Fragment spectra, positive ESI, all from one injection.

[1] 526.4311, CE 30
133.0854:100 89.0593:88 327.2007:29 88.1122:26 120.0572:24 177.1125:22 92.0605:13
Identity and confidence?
Composition C27H60NO8+; not identified further. Confidence 0.99. Retention 17.7 min.
Fragment ions: 327.2007: C14H31O8+ (C13H29N lost); 120.0572: C8H8O+•

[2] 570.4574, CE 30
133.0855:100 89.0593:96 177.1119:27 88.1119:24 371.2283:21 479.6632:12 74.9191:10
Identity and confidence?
Composition C29H64NO9+; not identified further. Confidence 0.97. Retention 17.7 min.
Fragment ions: 177.1119: C8H17O4+; 133.0855: C6H13O3+; 89.0593: C4H9O2+

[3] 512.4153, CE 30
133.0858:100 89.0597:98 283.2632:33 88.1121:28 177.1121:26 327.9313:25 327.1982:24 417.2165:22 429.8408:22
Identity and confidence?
Composition C26H58NO8+; not identified further. Confidence 0.99. Retention 17.7 min.
Fragment ions: 177.1121: C8H17O4+; 133.0858: C6H13O3+; 89.0597: C4H9O2+

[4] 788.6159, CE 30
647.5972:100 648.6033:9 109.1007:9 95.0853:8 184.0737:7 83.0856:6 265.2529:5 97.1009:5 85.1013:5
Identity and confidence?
Composition C44H87NO8P+; not identified further. Confidence 1.00. Retention 17.8 min.
Fragment ions: 647.5972: C42H79O4+ (C2H8NO4P lost); 265.2529: C18H33O+; 184.0737: C5H15NO4P+; 109.1007: C8H13+; 97.1009: C7H13+; 95.0853: C7H11+; 85.1013: C6H13+; 83.0856: C6H11+

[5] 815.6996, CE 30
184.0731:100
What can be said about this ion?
Lipid: SM 42:1;O2 (C47H95N2O6P, [M+H]+). Retention 17.8 min.
Fragment ions: 184.0731: C5H15NO4P+

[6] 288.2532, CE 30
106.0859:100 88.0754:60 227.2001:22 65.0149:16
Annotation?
Lauryl diethanolamide, CCCCCCCCCCCC(=O)N(CCO)CCO or a close isomer (C16H33NO3, [M+H]+). Confidence 0.99. Retention 17.8 min.
Structure candidates for C16H33NO3 [M+H]+, most likely first: Lauryl diethanolamide, CCCCCCCCCCCC(=O)N(CCO)CCO, p=16%; not listed, p=84%
Fragment ions: 227.2001: C14H27O2+ (C2H7NO lost); 106.0859: C4H12NO2+ (C12H22O lost); 88.0754: C4H10NO+

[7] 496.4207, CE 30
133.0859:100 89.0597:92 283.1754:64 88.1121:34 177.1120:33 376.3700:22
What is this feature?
Composition C26H58NO7+; not identified further. Confidence 0.92. Retention 17.8 min.
Fragment ions: 283.1754: C12H27O7+

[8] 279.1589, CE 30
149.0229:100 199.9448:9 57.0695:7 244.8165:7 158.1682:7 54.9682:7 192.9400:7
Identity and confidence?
C16H23O4+; most likely C16H22O4 as [M+H]+. No structure assigned. Class: Benzene and substituted derivatives. Confidence 0.95. Retention 17.8 min.
Structure candidates for C16H22O4 [M+H]+, most likely first: Dibutyl phthalate, CCCCOC(=O)c1ccccc1C(=O)OCCCC, p=30%; Diisobutyl phthalate, CC(C)COC(=O)c1ccccc1C(=O)OCC(C)C, p=14%; not listed, p=56%
Fragment ions: 149.0229: C8H5O3+ (C8H18O lost); 57.0695: C4H9+

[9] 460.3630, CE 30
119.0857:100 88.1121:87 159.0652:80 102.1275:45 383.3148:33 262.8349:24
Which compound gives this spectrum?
Composition C25H50NO6+; not identified further. Confidence 0.96. Retention 17.8 min.
Fragment ions: 383.3148: C23H43O4+ (C2H7NO2 lost); 159.0652: C7H11O4+; 119.0857: C9H11+

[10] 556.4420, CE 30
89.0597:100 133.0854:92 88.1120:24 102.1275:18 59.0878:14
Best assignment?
Composition C28H62NO9+; not identified further. Confidence 0.91. Retention 17.8 min.
Fragment ions: 133.0854: C6H13O3+; 89.0597: C4H9O2+

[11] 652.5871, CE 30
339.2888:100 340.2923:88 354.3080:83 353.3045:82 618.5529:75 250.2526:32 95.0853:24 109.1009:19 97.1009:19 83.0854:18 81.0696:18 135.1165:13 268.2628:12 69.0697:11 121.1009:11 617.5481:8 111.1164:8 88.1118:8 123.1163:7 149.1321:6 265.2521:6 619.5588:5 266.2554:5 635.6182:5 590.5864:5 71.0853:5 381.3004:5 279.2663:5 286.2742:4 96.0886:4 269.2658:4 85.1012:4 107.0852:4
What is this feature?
Composition C40H78NO5+; not identified further. Confidence 1.00. Retention 17.8 min.
Fragment ions: 617.5481: C40H73O4+ (H2O + NH3 lost); 590.5864: C39H76NO2+ (CH2O3 lost); 353.3045: C22H41O3+; 339.2888: C21H39O3+; 286.2742: C17H36NO2+; 268.2628: C17H34NO+; 265.2521: C18H33O+; 250.2526: C17H32N+; 149.1321: C11H17+; 135.1165: C10H15+; 123.1163: C9H15+; 121.1009: C9H13+; 111.1164: C8H15+; 109.1009: C8H13+; 107.0852: C8H11+; 97.1009: C7H13+; 95.0853: C7H11+; 85.1012: C6H13+; 83.0854: C6H11+; 81.0696: C6H9+; 71.0853: C5H11+; 69.0697: C5H9+

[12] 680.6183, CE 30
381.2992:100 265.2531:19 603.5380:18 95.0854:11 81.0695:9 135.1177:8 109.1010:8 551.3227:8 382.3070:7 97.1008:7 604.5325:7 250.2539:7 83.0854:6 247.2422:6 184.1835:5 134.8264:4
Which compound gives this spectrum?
Ion formula probably C42H82NO5+. Retention 17.8 min.
Fragment ions: 381.2992: C23H41O4+; 247.2422: C18H31+; 109.1010: C8H13+; 97.1008: C7H13+; 95.0854: C7H11+; 83.0854: C6H11+; 81.0695: C6H9+

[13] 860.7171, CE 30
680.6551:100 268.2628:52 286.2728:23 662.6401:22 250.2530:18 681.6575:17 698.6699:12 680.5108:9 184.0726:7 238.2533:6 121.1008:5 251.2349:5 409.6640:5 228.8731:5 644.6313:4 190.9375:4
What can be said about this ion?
C49H98NO10+; most likely C49H97NO10 as [M+H]+. No structure assigned. Confidence 0.98. Retention 17.8 min.
Fragment ions: 680.6551: C43H86NO4+ (C6H12O6 lost); 286.2728: C17H36NO2+; 268.2628: C17H34NO+; 250.2530: C17H32N+; 238.2533: C16H32N+; 121.1008: C9H13+

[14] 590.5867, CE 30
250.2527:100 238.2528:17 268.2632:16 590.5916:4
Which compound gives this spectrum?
Composition C39H76NO2+; not identified further. Confidence 1.00. Retention 17.8 min.
Fragment ions: 590.5916: precursor; 268.2632: C17H34NO+; 250.2527: C17H32N+; 238.2528: C16H32N+

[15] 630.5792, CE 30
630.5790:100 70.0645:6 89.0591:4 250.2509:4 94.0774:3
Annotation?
Lipid Cer 39:1;O2 (C39H77NO3, [M+Na]+); chains and positions are not fixed. Another ion of the same compound would help confirm this. Confidence 0.92. Retention 17.8 min.
Fragment ions: 630.5790: precursor; 250.2509: C15H33NNa+; 70.0645: C4H8N+

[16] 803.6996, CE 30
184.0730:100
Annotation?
[M+H]+ of SM 41:0;O2, C46H95N2O6P (rule-based lipid annotation). Retention 17.8 min.
Fragment ions: 184.0730: C5H15NO4P+

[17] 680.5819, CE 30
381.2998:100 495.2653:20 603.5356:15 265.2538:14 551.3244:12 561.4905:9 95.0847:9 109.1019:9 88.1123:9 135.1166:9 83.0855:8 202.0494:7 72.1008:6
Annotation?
C41H78NO6+; most likely C41H74O6 as [M+NH4]+. No structure assigned. Confidence 0.96. Retention 17.8 min.
Fragment ions: 381.2998: C23H41O4+; 135.1166: C10H15+; 109.1019: C8H13+; 95.0847: C7H11+; 83.0855: C6H11+

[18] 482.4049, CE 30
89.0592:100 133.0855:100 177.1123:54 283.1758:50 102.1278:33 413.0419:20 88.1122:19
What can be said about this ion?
Composition C25H56NO7+; not identified further. Confidence 0.98. Retention 17.8 min.

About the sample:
Organism or sample type: Caenorhabditis elegans
MS platform: Thermo Orbitrap ID-X Tribrid
Sample metadata: time: day 1 adult; medium: NGM plates with OP50, 51 mM NaCl; method: positive mode lipidomics, C18; material: whole worms (day 1 adults); genotype: osm-8(dr170) ptr-23(dr180) double mutant; sample source: C.Elegans tissue
Dataset: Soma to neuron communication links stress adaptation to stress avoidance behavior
